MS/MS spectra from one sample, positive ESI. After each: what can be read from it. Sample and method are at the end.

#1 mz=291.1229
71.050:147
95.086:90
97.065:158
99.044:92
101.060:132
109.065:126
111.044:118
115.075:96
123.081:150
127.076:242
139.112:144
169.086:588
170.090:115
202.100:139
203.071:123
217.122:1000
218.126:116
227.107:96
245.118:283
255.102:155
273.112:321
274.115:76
Ion formula C16H19O5+; adduct and structure open. It comes off at 291 s.

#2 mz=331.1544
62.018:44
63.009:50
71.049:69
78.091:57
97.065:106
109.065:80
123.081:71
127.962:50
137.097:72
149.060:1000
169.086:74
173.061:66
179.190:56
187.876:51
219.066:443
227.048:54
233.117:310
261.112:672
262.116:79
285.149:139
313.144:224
Ion formula C19H23O5+; adduct and structure open. It comes off at 266 s.

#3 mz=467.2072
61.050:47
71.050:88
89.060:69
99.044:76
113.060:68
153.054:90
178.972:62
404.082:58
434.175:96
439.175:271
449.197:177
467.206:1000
Best ion formula, uncertain: C27H31O7+. It comes off at 365 s.

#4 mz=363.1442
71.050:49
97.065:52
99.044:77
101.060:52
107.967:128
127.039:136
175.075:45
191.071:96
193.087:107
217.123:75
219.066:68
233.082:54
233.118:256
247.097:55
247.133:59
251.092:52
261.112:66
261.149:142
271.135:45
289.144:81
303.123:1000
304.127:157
Ion C19H23O7+, likely [M+H]+ of C19H22O7; structure open. It comes off at 324 s.

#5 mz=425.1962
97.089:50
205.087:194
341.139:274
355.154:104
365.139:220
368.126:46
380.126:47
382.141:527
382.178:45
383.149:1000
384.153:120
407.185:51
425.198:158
Best ion formula, uncertain: C25H29O6+. It comes off at 347 s.

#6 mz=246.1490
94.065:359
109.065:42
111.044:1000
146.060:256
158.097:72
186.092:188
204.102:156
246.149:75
Ion C15H20NO2+, likely [M+H]+ of C15H19NO2; structure open. It comes off at 302 s.

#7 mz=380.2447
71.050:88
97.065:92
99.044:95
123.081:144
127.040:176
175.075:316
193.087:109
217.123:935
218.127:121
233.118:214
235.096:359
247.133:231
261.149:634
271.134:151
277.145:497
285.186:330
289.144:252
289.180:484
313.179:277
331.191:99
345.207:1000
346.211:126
Ion C21H34NO5+, likely [M+NH4]+ of C21H30O5; structure open. It comes off at 324 s.

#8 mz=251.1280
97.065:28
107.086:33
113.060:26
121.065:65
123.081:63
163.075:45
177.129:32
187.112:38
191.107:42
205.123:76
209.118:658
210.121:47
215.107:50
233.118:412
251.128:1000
Ion C14H19O4+, likely [M+H]+ of C14H18O4; structure open. It comes off at 236 s.

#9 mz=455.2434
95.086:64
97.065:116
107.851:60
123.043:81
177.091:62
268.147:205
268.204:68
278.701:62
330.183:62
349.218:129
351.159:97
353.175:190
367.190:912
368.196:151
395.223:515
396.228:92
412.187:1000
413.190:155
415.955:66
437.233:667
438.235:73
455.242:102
Ion formula C27H35O6+; adduct and structure open. It comes off at 331 s.

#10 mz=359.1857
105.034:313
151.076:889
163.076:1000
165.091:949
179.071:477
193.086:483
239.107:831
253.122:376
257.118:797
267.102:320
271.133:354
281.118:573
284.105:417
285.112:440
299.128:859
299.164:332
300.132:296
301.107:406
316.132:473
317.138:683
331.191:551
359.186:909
Ion formula C21H27O5+; adduct and structure open. It comes off at 309 s.

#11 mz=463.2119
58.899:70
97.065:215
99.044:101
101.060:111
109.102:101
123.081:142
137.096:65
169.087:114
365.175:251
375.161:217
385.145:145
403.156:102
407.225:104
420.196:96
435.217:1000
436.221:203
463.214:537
Level 4: C28H31O6+. It comes off at 384 s.

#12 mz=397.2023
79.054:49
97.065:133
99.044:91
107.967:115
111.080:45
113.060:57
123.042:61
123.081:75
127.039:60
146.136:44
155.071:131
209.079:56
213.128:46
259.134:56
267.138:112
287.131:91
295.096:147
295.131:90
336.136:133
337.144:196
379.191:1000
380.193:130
Best ion formula, uncertain: C24H29O5+. It comes off at 297 s.

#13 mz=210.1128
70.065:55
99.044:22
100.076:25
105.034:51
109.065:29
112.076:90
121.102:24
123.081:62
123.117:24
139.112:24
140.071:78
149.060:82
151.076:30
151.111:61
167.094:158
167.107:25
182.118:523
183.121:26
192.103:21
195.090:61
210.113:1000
Ion C11H16NO3+, likely [M+H]+ of C11H15NO3; structure open. It comes off at 158 s.

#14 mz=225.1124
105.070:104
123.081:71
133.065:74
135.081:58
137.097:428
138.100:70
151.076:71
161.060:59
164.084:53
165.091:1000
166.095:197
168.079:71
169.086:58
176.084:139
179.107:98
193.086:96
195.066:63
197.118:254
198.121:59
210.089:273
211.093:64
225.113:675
Ion C12H17O4+, likely [M+H]+ of C12H16O4; structure open. It comes off at 274 s.
Structure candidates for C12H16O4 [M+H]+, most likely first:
- COC1=C(C)C(=O)C(OC)=C(C(C)C)C1=O (18%)
- COC1=C(OC)C(=O)C(C(C)C)=C(C)C1=O (5%)
- none of these (77%)

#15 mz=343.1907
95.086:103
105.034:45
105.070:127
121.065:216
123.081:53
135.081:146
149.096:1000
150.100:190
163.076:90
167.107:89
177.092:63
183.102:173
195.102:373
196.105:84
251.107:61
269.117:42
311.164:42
Ion C21H27O4+, likely [M+H]+ of C21H26O4; structure open. It comes off at 400 s.
Structure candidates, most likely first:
- Cinerin ii, CC=CCC1=C(C)C(OC(=O)C2C(C=C(C)C(=O)OC)C2(C)C)CC1=O as [M+H-H2O]+ (15%)
- Trichoether B, CC=CC=CC=C(C=O)C(OCc1c(O)cccc1CCC)C(C)=O as [M+H]+ (7%)
- none of these (78%)

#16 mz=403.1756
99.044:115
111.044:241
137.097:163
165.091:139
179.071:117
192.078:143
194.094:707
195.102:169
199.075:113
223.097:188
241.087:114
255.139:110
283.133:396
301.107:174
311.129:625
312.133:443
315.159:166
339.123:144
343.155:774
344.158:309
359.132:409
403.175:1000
Ion C22H27O7+, likely [M+H]+ of C22H26O7; structure open. It comes off at 355 s.

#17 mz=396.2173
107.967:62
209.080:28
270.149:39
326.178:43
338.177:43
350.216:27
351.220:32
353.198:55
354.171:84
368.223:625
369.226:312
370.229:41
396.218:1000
Ion formula C24H30NO4+; adduct and structure open. It comes off at 290 s.

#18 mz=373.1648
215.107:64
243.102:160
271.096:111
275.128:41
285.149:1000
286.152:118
Best ion formula, uncertain: C21H25O6+. It comes off at 315 s.

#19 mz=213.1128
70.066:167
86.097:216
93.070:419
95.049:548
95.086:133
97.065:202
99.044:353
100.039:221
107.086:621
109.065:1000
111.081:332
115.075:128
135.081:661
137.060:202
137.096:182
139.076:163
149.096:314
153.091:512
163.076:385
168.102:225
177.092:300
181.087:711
The ion is best explained as C11H17O4+. It comes off at 152 s.

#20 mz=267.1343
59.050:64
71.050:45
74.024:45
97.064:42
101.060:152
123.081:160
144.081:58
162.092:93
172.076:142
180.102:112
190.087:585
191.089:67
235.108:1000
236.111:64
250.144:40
Ion formula C13H19N2O4+; adduct and structure open. It comes off at 166 s.

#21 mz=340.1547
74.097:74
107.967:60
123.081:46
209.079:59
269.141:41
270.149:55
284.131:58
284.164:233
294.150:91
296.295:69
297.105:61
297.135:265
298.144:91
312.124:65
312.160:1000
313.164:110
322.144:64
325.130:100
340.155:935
Ion formula C20H22NO4+; adduct and structure open. It comes off at 338 s.

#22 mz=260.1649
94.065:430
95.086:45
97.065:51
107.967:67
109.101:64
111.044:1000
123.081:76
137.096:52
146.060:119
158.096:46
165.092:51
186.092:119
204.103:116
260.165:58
Ion formula C16H22NO2+; adduct and structure open. It comes off at 328 s.

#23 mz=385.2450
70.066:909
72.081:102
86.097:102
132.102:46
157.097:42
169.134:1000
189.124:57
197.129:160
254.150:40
Ion C18H33N4O5+, likely [M+H]+ of C18H32N4O5; structure open. It comes off at 144 s.

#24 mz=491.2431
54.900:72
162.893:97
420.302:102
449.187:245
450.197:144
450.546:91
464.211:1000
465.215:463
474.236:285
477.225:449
No confident match or formula. It comes off at 416 s.

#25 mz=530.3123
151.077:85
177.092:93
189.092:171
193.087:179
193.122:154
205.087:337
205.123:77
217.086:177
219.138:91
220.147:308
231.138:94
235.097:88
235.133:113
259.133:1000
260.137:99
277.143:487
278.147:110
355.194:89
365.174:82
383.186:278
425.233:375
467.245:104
Ion C30H44NO7+, likely [M+NH4]+ of C30H40O7; structure open. It comes off at 334 s.

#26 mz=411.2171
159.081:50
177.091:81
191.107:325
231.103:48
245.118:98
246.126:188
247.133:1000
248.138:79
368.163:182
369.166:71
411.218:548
Level 4: C25H31O5+. It comes off at 464 s.

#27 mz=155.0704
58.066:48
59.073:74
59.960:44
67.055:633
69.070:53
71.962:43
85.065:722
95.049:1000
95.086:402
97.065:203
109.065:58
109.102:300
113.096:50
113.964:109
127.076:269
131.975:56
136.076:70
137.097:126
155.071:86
Ion formula C8H11O3+; adduct and structure open. It comes off at 301 s.

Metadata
Sample origin: Homo sapiens
Mass spectrometer: Q Exactive
Preparation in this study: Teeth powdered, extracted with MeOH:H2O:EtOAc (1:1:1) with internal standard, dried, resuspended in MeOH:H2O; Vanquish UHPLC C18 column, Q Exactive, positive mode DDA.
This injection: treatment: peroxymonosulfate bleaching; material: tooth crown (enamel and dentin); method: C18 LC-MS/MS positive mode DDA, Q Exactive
Study: phase 3 300 human teeth samples
